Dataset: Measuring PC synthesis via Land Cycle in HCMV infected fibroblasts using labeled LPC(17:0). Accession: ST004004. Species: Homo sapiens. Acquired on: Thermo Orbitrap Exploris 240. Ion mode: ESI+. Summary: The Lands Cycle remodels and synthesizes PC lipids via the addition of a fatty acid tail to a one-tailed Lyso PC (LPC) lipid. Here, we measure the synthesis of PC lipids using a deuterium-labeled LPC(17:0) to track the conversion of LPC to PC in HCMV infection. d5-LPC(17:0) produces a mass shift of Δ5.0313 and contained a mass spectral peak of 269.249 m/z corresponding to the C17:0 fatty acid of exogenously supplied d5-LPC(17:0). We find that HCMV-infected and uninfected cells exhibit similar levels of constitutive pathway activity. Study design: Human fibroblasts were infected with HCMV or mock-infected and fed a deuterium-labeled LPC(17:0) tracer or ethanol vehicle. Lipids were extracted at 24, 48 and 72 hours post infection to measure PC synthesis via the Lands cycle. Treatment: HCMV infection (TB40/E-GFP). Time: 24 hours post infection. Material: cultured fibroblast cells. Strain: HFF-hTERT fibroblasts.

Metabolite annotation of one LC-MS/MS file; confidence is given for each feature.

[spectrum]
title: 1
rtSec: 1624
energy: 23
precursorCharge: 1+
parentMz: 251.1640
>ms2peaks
75.0440 | 15% (C3H7O2+ (C12H16O lost))
88.9099 | 8%
109.9816 | 7%
117.0914 | 13% (C6H13O2+ (C9H10O lost))
135.0803 | 61% (C9H11O+ (C6H12O2 lost))
177.1276 | 13% (C12H17O+ (C3H6O2 lost))
228.9650 | 9%
251.1641 | 100% (C15H23O3+ precursor)
Annotation: The ion is C15H23O3+.

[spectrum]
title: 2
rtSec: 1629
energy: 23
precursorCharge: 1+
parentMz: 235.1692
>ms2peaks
135.0803 | 2% (C9H11O+ (C6H12O lost))
167.0035 | 1%
179.1070 | 2% (C11H15O2+ (C4H8 lost))
183.9760 | 1%
228.9675 | 1%
235.1691 | 100% (C15H23O2+ precursor)
Annotation: The ion is C15H23O2+.

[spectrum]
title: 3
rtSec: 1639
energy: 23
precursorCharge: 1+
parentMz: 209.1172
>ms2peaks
135.0804 | 80% (C9H11O+ (C3H6O2 lost))
149.0232 | 3%
209.1172 | 100% (C12H17O3+ precursor)
Annotation: The ion is C12H17O3+.
Possible structures for C12H16O3 [M+H]+ (probability): ethyl 2-(4-methoxyphenyl)propanoate, CCOC(=O)C(C)c1ccc(OC)cc1: 0.14; ethyl 2-(4-methylphenoxy)propanoate, CCOC(=O)C(C)Oc1ccc(C)cc1: 0.03; something else: 0.83
